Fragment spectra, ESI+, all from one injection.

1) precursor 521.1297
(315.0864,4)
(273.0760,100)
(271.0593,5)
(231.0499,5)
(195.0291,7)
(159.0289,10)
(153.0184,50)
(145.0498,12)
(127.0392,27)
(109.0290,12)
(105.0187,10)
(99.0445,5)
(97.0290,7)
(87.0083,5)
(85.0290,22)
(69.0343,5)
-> Ion C24H25O13+, likely [M+H]+ of C24H24O13; structure open. Class: Flavonoids. Confidence 0.89. RT 5.3 min.
Peak formulas, by exact mass: 69.0343 = C4H5O+ | 85.0290 = C4H5O2+ | 87.0083 = C3H3O3+ | 97.0290 = C5H5O2+ | 99.0445 = C5H7O2+ | 105.0187 = C3H5O4+ | 109.0290 = C6H5O2+ | 127.0392 = C6H7O3+ | 145.0498 = C6H9O4+ | 153.0184 = C7H5O4+ | 159.0289 = C6H7O5+ | 195.0291 = C9H7O5+ | 231.0499 = C9H11O7+ | 273.0760 = C15H13O5+ | 315.0864 = C17H15O6+
Structure candidates for C24H24O13 [M+H]+, most likely first: O=C(O)CC(=O)OCC1OC(Oc2cc(O)c3c(c2)OC(c2ccc(O)cc2)CC3=O)C(O)C(O)C1O: 48% | O=C(O)CC(=O)OCC1OC(Oc2ccc(C3CC(=O)c4c(O)cc(O)cc4O3)cc2)C(O)C(O)C1O (in silico): 4% | none of these: 48%

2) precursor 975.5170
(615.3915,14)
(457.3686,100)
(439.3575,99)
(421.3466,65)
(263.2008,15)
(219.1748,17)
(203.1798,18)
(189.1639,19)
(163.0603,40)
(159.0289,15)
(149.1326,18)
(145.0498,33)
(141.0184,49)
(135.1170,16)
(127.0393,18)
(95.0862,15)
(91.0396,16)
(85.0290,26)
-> Ion C48H79O20+, likely [M+H]+ of C48H78O20; structure open. Confidence 0.93. RT 5.3 min.
Peak formulas, by exact mass: 85.0290 = C4H5O2+ | 91.0396 = C3H7O3+ | 95.0862 = C7H11+ | 127.0393 = C6H7O3+ | 141.0184 = C6H5O4+ | 145.0498 = C6H9O4+ | 159.0289 = C6H7O5+ | 163.0603 = C6H11O5+ | 189.1639 = C14H21+ | 203.1798 = C15H23+ | 219.1748 = C15H23O+ | 263.2008 = C17H27O2+ | 421.3466 = C30H45O+ | 439.3575 = C30H47O2+ | 457.3686 = C30H49O3+ | 615.3915 = C36H55O8+

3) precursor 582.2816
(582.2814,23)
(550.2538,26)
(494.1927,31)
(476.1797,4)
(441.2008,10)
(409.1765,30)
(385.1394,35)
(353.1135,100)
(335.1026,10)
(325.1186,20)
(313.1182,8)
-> Unassigned. RT 5.4 min.

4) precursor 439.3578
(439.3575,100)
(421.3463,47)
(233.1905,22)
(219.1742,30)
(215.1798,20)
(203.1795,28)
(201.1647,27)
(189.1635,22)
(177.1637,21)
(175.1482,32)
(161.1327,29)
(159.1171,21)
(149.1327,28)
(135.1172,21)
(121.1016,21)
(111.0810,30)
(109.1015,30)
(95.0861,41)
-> Composition C30H47O2+; not identified further. Class: Prenol lipids. Possibly formed in the source. Confidence 1.00. RT 5.4 min.
Peak formulas, by exact mass: 95.0861 = C7H11+ | 109.1015 = C8H13+ | 111.0810 = C7H11O+ | 121.1016 = C9H13+ | 159.1171 = C12H15+ | 161.1327 = C12H17+ | 175.1482 = C13H19+ | 177.1637 = C13H21+ | 189.1635 = C14H21+ | 203.1795 = C15H23+ | 215.1798 = C16H23+ | 219.1742 = C15H23O+ | 233.1905 = C16H25O+ | 421.3463 = C30H45O+ | 439.3575 = precursor

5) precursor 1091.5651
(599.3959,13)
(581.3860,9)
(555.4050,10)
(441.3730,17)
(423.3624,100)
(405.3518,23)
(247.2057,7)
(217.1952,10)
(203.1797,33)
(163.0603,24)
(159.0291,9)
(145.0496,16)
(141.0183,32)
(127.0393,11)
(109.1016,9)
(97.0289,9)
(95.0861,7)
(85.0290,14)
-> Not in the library, but it fragments like a known compound (CC1(C)CC2C3=CCC4C5(C)CCC(OC6OC(C(=O)O)C(O)C(O)C6OC6OC(CO)C(O)C(O)C6O)C(C)(CO)C5CCC4(C)C3(C)CCC2(C)C(OC2OCC(O)C(OC3OC(CO)C(O)C(O)C3O)C2O)C1O) offset by -15.9949 = -O. (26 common, 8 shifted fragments) Likely C53H86O23, observed as [M+H]+. Reads as one oxygen fewer (a deoxy form). The formula is firmer than the structure. RT 5.4 min.
Peak formulas, by exact mass: 85.0290 = C4H5O2+ | 95.0861 = C7H11+ | 97.0289 = C5H5O2+ | 109.1016 = C8H13+ | 127.0393 = C6H7O3+ | 141.0183 = C6H5O4+ | 145.0496 = C6H9O4+ | 159.0291 = C6H7O5+ | 163.0603 = C6H11O5+ | 203.1797 = C15H23+ | 405.3518 = C30H45+ | 423.3624 = C30H47O+ | 441.3730 = C30H49O2+

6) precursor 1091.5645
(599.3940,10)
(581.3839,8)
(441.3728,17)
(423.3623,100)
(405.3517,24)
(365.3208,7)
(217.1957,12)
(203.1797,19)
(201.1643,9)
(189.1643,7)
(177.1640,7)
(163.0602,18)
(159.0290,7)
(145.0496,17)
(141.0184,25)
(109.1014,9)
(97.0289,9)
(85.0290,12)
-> CC1(C)CC2C3=CCC4C5(C)CCC(OC6OC(C(=O)O)C(O)C(O)C6OC6OC(CO)C(O)C(O)C6OC6OC(CO)C(O)C(O)C6O)C(C)(CO)C5CCC4(C)C3(C)CCC2(C)CC1OC1OCC(O)C(O)C1O or a close isomer (C53H86O23, [M+H]+). Confidence 0.92. RT 5.5 min.
Peak formulas, by exact mass: 85.0290 = C4H5O2+ | 97.0289 = C5H5O2+ | 109.1014 = C8H13+ | 141.0184 = C6H5O4+ | 145.0496 = C6H9O4+ | 159.0290 = C6H7O5+ | 163.0602 = C6H11O5+ | 177.1640 = C13H21+ | 189.1643 = C14H21+ | 203.1797 = C15H23+ | 217.1957 = C16H25+ | 365.3208 = C27H41+ | 405.3517 = C30H45+ | 423.3623 = C30H47O+ | 441.3728 = C30H49O2+

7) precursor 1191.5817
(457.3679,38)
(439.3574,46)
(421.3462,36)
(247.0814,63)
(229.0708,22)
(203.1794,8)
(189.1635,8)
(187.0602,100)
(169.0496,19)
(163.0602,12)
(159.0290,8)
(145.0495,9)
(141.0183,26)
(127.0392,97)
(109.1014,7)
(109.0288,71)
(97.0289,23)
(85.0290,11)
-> Composition C57H91O26+; not identified further. Class: Organooxygen compounds. Confidence 0.98. RT 5.5 min.
Peak formulas, by exact mass: 85.0290 = C4H5O2+ | 97.0289 = C5H5O2+ | 109.0288 = C6H5O2+ | 109.1014 = C8H13+ | 127.0392 = C6H7O3+ | 141.0183 = C6H5O4+ | 145.0495 = C6H9O4+ | 159.0290 = C6H7O5+ | 163.0602 = C6H11O5+ | 169.0496 = C8H9O4+ | 187.0602 = C8H11O5+ | 189.1635 = C14H21+ | 203.1794 = C15H23+ | 229.0708 = C10H13O6+ | 247.0814 = C10H15O7+ | 421.3462 = C30H45O+ | 439.3574 = C30H47O2+ | 457.3679 = C30H49O3+

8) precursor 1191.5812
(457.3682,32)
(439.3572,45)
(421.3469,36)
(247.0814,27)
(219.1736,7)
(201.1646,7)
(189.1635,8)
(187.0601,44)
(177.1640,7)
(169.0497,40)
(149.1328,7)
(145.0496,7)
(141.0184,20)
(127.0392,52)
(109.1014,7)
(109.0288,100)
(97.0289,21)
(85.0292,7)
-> Composition C57H91O26+; not identified further. Class: Organooxygen compounds. Confidence 0.98. RT 5.5 min.
Peak formulas, by exact mass: 85.0292 = C4H5O2+ | 97.0289 = C5H5O2+ | 109.0288 = C6H5O2+ | 109.1014 = C8H13+ | 127.0392 = C6H7O3+ | 141.0184 = C6H5O4+ | 145.0496 = C6H9O4+ | 169.0497 = C8H9O4+ | 177.1640 = C13H21+ | 187.0601 = C8H11O5+ | 189.1635 = C14H21+ | 247.0814 = C10H15O7+ | 421.3469 = C30H45O+ | 439.3572 = C30H47O2+ | 457.3682 = C30H49O3+

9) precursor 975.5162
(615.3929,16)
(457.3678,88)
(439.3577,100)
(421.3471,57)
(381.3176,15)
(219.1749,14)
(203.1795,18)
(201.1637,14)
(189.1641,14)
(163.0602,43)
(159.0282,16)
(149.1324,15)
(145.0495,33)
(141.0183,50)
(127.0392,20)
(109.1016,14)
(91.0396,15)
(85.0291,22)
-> Ion C48H79O20+, likely [M+H]+ of C48H78O20; structure open. Confidence 0.93. RT 5.6 min.
Peak formulas, by exact mass: 85.0291 = C4H5O2+ | 91.0396 = C3H7O3+ | 109.1016 = C8H13+ | 127.0392 = C6H7O3+ | 141.0183 = C6H5O4+ | 145.0495 = C6H9O4+ | 163.0602 = C6H11O5+ | 189.1641 = C14H21+ | 203.1795 = C15H23+ | 219.1749 = C15H23O+ | 381.3176 = C27H41O+ | 421.3471 = C30H45O+ | 439.3577 = C30H47O2+ | 457.3678 = C30H49O3+ | 615.3929 = C36H55O8+

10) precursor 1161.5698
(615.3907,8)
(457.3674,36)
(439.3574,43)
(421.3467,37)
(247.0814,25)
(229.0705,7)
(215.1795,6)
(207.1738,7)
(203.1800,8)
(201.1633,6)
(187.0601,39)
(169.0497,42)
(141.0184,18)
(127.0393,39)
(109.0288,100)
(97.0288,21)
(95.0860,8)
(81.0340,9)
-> Ion C56H89O25+, likely [M+H]+ of C56H88O25; structure open. Class: Organooxygen compounds. Confidence 0.95. RT 5.6 min.
Peak formulas, by exact mass: 81.0340 = C5H5O+ | 95.0860 = C7H11+ | 97.0288 = C5H5O2+ | 109.0288 = C6H5O2+ | 127.0393 = C6H7O3+ | 141.0184 = C6H5O4+ | 169.0497 = C8H9O4+ | 187.0601 = C8H11O5+ | 203.1800 = C15H23+ | 215.1795 = C16H23+ | 229.0705 = C10H13O6+ | 247.0814 = C10H15O7+ | 421.3467 = C30H45O+ | 439.3574 = C30H47O2+ | 457.3674 = C30H49O3+

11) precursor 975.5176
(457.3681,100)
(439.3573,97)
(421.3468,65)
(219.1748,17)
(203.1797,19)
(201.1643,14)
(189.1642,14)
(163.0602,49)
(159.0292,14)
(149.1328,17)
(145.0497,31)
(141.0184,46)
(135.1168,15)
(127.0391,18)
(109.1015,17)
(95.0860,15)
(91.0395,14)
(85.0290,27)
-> Ion C48H79O20+, likely [M+H]+ of C48H78O20; structure open. Confidence 0.93. RT 5.6 min.
Peak formulas, by exact mass: 85.0290 = C4H5O2+ | 91.0395 = C3H7O3+ | 95.0860 = C7H11+ | 109.1015 = C8H13+ | 127.0391 = C6H7O3+ | 141.0184 = C6H5O4+ | 145.0497 = C6H9O4+ | 159.0292 = C6H7O5+ | 163.0602 = C6H11O5+ | 189.1642 = C14H21+ | 203.1797 = C15H23+ | 219.1748 = C15H23O+ | 421.3468 = C30H45O+ | 439.3573 = C30H47O2+ | 457.3681 = C30H49O3+

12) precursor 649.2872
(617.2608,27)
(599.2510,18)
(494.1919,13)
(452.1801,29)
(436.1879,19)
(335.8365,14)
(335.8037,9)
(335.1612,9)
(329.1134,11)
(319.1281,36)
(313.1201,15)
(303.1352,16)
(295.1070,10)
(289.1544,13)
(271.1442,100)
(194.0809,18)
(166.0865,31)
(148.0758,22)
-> Unknown. RT 5.6 min.

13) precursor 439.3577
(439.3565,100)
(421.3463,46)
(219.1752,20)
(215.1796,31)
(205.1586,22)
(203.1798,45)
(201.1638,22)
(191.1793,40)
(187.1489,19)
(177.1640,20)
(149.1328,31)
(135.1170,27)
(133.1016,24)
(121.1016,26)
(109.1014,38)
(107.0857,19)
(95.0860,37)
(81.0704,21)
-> Composition C30H47O2+; not identified further. Class: Prenol lipids. Possibly formed in the source. Confidence 1.00. RT 5.7 min.
Peak formulas, by exact mass: 81.0704 = C6H9+ | 95.0860 = C7H11+ | 107.0857 = C8H11+ | 109.1014 = C8H13+ | 121.1016 = C9H13+ | 133.1016 = C10H13+ | 177.1640 = C13H21+ | 187.1489 = C14H19+ | 191.1793 = C14H23+ | 203.1798 = C15H23+ | 205.1586 = C14H21O+ | 215.1796 = C16H23+ | 219.1752 = C15H23O+ | 421.3463 = C30H45O+ | 439.3565 = precursor

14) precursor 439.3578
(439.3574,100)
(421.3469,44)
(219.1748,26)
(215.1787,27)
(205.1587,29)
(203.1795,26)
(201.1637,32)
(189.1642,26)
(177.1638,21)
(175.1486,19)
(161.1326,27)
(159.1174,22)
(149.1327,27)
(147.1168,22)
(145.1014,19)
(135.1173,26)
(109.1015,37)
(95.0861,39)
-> Composition C30H47O2+; not identified further. Possibly formed in the source. Confidence 1.00. RT 5.7 min.
Peak formulas, by exact mass: 95.0861 = C7H11+ | 109.1015 = C8H13+ | 145.1014 = C11H13+ | 147.1168 = C11H15+ | 159.1174 = C12H15+ | 161.1326 = C12H17+ | 175.1486 = C13H19+ | 177.1638 = C13H21+ | 189.1642 = C14H21+ | 203.1795 = C15H23+ | 205.1587 = C14H21O+ | 219.1748 = C15H23O+ | 421.3469 = C30H45O+ | 439.3574 = precursor

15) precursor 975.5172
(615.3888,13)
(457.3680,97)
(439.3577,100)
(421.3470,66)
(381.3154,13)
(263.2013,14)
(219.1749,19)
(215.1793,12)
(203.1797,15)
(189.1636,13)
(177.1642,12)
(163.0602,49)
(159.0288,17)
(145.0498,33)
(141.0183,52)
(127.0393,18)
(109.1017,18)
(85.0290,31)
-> Ion C48H79O20+, likely [M+H]+ of C48H78O20; structure open. Confidence 0.93. RT 5.7 min.
Peak formulas, by exact mass: 85.0290 = C4H5O2+ | 109.1017 = C8H13+ | 127.0393 = C6H7O3+ | 141.0183 = C6H5O4+ | 145.0498 = C6H9O4+ | 159.0288 = C6H7O5+ | 163.0602 = C6H11O5+ | 177.1642 = C13H21+ | 189.1636 = C14H21+ | 203.1797 = C15H23+ | 215.1793 = C16H23+ | 219.1749 = C15H23O+ | 263.2013 = C17H27O2+ | 381.3154 = C27H41O+ | 421.3470 = C30H45O+ | 439.3577 = C30H47O2+ | 457.3680 = C30H49O3+ | 615.3888 = C36H55O8+

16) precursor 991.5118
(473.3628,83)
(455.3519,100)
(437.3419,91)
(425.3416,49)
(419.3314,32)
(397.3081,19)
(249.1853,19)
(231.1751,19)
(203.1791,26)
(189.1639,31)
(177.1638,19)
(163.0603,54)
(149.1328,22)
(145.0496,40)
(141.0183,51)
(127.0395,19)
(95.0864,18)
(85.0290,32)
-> Ion C48H79O21+, likely [M+H]+ of C48H78O21; structure open. Confidence 0.98. RT 5.8 min.
Peak formulas, by exact mass: 85.0290 = C4H5O2+ | 95.0864 = C7H11+ | 127.0395 = C6H7O3+ | 141.0183 = C6H5O4+ | 145.0496 = C6H9O4+ | 163.0603 = C6H11O5+ | 177.1638 = C13H21+ | 189.1639 = C14H21+ | 203.1791 = C15H23+ | 231.1751 = C16H23O+ | 249.1853 = C16H25O2+ | 419.3314 = C30H43O+ | 425.3416 = C29H45O2+ | 437.3419 = C30H45O2+ | 455.3519 = C30H47O3+ | 473.3628 = C30H49O4+

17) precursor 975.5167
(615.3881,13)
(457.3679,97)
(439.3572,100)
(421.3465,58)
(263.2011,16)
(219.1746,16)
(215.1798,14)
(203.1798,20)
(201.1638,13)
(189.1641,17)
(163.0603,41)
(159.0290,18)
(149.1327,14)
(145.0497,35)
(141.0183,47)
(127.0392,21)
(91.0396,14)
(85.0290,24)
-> Ion C48H79O20+, likely [M+H]+ of C48H78O20; structure open. Confidence 0.93. RT 5.8 min.
Peak formulas, by exact mass: 85.0290 = C4H5O2+ | 91.0396 = C3H7O3+ | 127.0392 = C6H7O3+ | 141.0183 = C6H5O4+ | 145.0497 = C6H9O4+ | 159.0290 = C6H7O5+ | 163.0603 = C6H11O5+ | 189.1641 = C14H21+ | 203.1798 = C15H23+ | 215.1798 = C16H23+ | 219.1746 = C15H23O+ | 263.2011 = C17H27O2+ | 421.3465 = C30H45O+ | 439.3572 = C30H47O2+ | 457.3679 = C30H49O3+ | 615.3881 = C36H55O8+

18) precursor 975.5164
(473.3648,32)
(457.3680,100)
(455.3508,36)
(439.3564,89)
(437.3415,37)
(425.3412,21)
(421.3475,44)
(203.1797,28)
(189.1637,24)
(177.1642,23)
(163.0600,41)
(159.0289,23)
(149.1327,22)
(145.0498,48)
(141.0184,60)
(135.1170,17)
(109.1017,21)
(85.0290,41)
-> Composition C48H79O20+; not identified further. Confidence 1.00. RT 5.8 min.
Peak formulas, by exact mass: 85.0290 = C4H5O2+ | 109.1017 = C8H13+ | 141.0184 = C6H5O4+ | 145.0498 = C6H9O4+ | 159.0289 = C6H7O5+ | 163.0600 = C6H11O5+ | 177.1642 = C13H21+ | 189.1637 = C14H21+ | 203.1797 = C15H23+ | 421.3475 = C30H45O+ | 425.3412 = C29H45O2+ | 437.3415 = C30H45O2+ | 439.3564 = C30H47O2+ | 457.3680 = C30H49O3+ | 473.3648 = C30H49O4+

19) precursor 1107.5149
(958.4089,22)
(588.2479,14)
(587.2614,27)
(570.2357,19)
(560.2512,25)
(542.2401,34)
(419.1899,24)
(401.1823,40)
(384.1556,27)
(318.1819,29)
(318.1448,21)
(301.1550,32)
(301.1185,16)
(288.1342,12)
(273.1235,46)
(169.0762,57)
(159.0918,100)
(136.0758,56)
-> Unassigned. RT 5.8 min.

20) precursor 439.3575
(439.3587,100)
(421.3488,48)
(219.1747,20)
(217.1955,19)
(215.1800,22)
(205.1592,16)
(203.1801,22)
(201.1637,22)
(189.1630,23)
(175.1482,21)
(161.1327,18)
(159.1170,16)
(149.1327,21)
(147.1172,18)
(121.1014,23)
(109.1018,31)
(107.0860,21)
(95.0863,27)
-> Composition C30H47O2+; not identified further. Possibly formed in the source. Confidence 1.00. RT 5.9 min.
Peak formulas, by exact mass: 95.0863 = C7H11+ | 107.0860 = C8H11+ | 109.1018 = C8H13+ | 121.1014 = C9H13+ | 147.1172 = C11H15+ | 159.1170 = C12H15+ | 161.1327 = C12H17+ | 175.1482 = C13H19+ | 203.1801 = C15H23+ | 205.1592 = C14H21O+ | 215.1800 = C16H23+ | 217.1955 = C16H25+ | 219.1747 = C15H23O+ | 421.3488 = C30H45O+ | 439.3587 = precursor

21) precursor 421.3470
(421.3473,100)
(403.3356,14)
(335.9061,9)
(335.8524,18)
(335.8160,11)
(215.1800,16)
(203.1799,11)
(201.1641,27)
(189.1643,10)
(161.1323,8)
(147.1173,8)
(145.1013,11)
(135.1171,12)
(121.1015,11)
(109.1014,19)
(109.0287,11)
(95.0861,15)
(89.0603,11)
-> Composition C30H45O+; not identified further. Possibly formed in the source. Confidence 0.98. RT 5.9 min.
Peak formulas, by exact mass: 95.0861 = C7H11+ | 109.1014 = C8H13+ | 121.1015 = C9H13+ | 145.1013 = C11H13+ | 147.1173 = C11H15+ | 161.1323 = C12H17+ | 189.1643 = C14H21+ | 203.1799 = C15H23+ | 215.1800 = C16H23+ | 403.3356 = C30H43+ | 421.3473 = precursor

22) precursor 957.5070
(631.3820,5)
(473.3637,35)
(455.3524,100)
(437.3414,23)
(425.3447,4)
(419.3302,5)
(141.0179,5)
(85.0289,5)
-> Ion C48H77O19+, likely [M+H]+ of C48H76O19; structure open. Confidence 0.93. RT 5.9 min.
Peak formulas, by exact mass: 85.0289 = C4H5O2+ | 141.0179 = C6H5O4+ | 419.3302 = C30H43O+ | 425.3447 = C29H45O2+ | 437.3414 = C30H45O2+ | 455.3524 = C30H47O3+ | 473.3637 = C30H49O4+
Structure candidates for C48H76O19 [M+H]+, most likely first: CC1OC(OC2C(OC3C(OC4CCC5(C)C(CCC6(C)C5CC=C5C7CC(C)(C)CC(O)C7(C)CC(=O)C56C)C4(C)CO)OC(C(=O)O)C(O)C3O)OC(CO)C(O)C2O)C(O)C(O)C1O: 7% | CC1OC(OC2C(OC3C(OC4CCC5(C)C(CCC6(C)C5C(=O)C=C5C7CC(C)(C)CC(O)C7(C)CCC56C)C4(C)CO)OC(C(=O)O)C(O)C3O)OC(CO)C(O)C2O)C(O)C(O)C1O: 4% | none of these: 89%

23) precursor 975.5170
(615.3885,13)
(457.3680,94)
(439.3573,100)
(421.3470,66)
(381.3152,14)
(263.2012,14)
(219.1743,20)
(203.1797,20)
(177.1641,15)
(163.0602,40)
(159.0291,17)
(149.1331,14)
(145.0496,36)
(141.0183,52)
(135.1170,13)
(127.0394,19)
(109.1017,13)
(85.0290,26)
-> Ion C48H79O20+, likely [M+H]+ of C48H78O20; structure open. Confidence 0.93. RT 5.9 min.
Peak formulas, by exact mass: 85.0290 = C4H5O2+ | 109.1017 = C8H13+ | 127.0394 = C6H7O3+ | 141.0183 = C6H5O4+ | 145.0496 = C6H9O4+ | 159.0291 = C6H7O5+ | 163.0602 = C6H11O5+ | 177.1641 = C13H21+ | 203.1797 = C15H23+ | 219.1743 = C15H23O+ | 263.2012 = C17H27O2+ | 381.3152 = C27H41O+ | 421.3470 = C30H45O+ | 439.3573 = C30H47O2+ | 457.3680 = C30H49O3+ | 615.3885 = C36H55O8+

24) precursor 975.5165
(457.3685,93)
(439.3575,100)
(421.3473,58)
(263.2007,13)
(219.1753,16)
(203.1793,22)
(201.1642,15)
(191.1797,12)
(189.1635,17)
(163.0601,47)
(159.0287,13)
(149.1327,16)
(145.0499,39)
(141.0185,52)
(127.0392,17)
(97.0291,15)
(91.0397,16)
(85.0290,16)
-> Ion C48H79O20+, likely [M+H]+ of C48H78O20; structure open. Confidence 0.93. RT 5.9 min.
Peak formulas, by exact mass: 85.0290 = C4H5O2+ | 91.0397 = C3H7O3+ | 97.0291 = C5H5O2+ | 127.0392 = C6H7O3+ | 141.0185 = C6H5O4+ | 145.0499 = C6H9O4+ | 159.0287 = C6H7O5+ | 163.0601 = C6H11O5+ | 189.1635 = C14H21+ | 191.1797 = C14H23+ | 203.1793 = C15H23+ | 219.1753 = C15H23O+ | 263.2007 = C17H27O2+ | 421.3473 = C30H45O+ | 439.3575 = C30H47O2+ | 457.3685 = C30H49O3+

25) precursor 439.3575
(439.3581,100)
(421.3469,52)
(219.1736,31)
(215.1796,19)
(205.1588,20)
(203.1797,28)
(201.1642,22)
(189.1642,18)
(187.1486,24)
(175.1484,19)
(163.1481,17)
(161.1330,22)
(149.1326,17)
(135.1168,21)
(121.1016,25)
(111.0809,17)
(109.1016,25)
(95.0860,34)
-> Composition C30H47O2+; not identified further. Class: Prenol lipids. Confidence 1.00. RT 6.0 min.
Peak formulas, by exact mass: 95.0860 = C7H11+ | 109.1016 = C8H13+ | 111.0809 = C7H11O+ | 121.1016 = C9H13+ | 161.1330 = C12H17+ | 163.1481 = C12H19+ | 175.1484 = C13H19+ | 187.1486 = C14H19+ | 189.1642 = C14H21+ | 203.1797 = C15H23+ | 205.1588 = C14H21O+ | 215.1796 = C16H23+ | 421.3469 = C30H45O+ | 439.3581 = precursor

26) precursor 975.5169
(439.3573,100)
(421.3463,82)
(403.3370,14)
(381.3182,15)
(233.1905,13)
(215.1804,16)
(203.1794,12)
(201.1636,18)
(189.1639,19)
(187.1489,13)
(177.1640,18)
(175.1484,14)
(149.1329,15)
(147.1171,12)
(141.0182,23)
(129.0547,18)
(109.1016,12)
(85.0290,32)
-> Ion C48H79O20+, likely [M+H]+ of C48H78O20; structure open. Confidence 0.98. RT 6.0 min.
Peak formulas, by exact mass: 85.0290 = C4H5O2+ | 109.1016 = C8H13+ | 129.0547 = C6H9O3+ | 141.0182 = C6H5O4+ | 147.1171 = C11H15+ | 175.1484 = C13H19+ | 177.1640 = C13H21+ | 187.1489 = C14H19+ | 189.1639 = C14H21+ | 203.1794 = C15H23+ | 215.1804 = C16H23+ | 233.1905 = C16H25O+ | 403.3370 = C30H43+ | 421.3463 = C30H45O+ | 439.3573 = C30H47O2+

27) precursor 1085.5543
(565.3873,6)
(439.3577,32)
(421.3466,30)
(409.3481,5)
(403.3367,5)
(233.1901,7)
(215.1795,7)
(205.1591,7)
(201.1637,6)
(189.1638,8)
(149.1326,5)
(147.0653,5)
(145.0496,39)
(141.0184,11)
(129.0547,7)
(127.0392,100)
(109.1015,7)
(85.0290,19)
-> Composition C54H85O22+; not identified further. Class: Prenol lipids. Confidence 0.99. RT 6.0 min.
Peak formulas, by exact mass: 85.0290 = C4H5O2+ | 109.1015 = C8H13+ | 127.0392 = C6H7O3+ | 129.0547 = C6H9O3+ | 141.0184 = C6H5O4+ | 145.0496 = C6H9O4+ | 147.0653 = C6H11O4+ | 189.1638 = C14H21+ | 205.1591 = C14H21O+ | 215.1795 = C16H23+ | 233.1901 = C16H25O+ | 403.3367 = C30H43+ | 409.3481 = C29H45O+ | 421.3466 = C30H45O+ | 439.3577 = C30H47O2+

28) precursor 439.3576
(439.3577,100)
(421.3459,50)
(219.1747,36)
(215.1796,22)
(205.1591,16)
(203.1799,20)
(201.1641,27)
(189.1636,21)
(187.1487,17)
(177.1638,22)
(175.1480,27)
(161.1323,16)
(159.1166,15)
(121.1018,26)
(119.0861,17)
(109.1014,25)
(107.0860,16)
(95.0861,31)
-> Composition C30H47O2+; not identified further. Confidence 1.00. RT 6.0 min.
Peak formulas, by exact mass: 95.0861 = C7H11+ | 107.0860 = C8H11+ | 109.1014 = C8H13+ | 119.0861 = C9H11+ | 121.1018 = C9H13+ | 159.1166 = C12H15+ | 161.1323 = C12H17+ | 175.1480 = C13H19+ | 177.1638 = C13H21+ | 187.1487 = C14H19+ | 189.1636 = C14H21+ | 203.1799 = C15H23+ | 205.1591 = C14H21O+ | 215.1796 = C16H23+ | 219.1747 = C15H23O+ | 421.3459 = C30H45O+ | 439.3577 = precursor

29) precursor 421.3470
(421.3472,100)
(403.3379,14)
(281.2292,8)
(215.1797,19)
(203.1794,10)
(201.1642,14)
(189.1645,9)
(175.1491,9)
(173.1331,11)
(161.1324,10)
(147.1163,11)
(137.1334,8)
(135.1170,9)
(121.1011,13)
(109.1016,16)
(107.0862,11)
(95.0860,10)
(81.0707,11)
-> Composition C30H45O+; not identified further. Confidence 0.99. RT 6.0 min.
Peak formulas, by exact mass: 81.0707 = C6H9+ | 95.0860 = C7H11+ | 107.0862 = C8H11+ | 109.1016 = C8H13+ | 121.1011 = C9H13+ | 137.1334 = C10H17+ | 161.1324 = C12H17+ | 173.1331 = C13H17+ | 175.1491 = C13H19+ | 189.1645 = C14H21+ | 203.1794 = C15H23+ | 215.1797 = C16H23+ | 403.3379 = C30H43+ | 421.3472 = precursor

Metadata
Study organism: Viridiplantae
MS platform: Orbitrap Fusion
Study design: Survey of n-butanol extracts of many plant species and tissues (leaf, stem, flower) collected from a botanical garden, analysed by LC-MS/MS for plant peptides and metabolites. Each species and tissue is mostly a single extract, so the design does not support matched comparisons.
Setting: botanical garden, adult live plants
Title: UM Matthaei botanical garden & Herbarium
Keywords: Plant peptides
Repository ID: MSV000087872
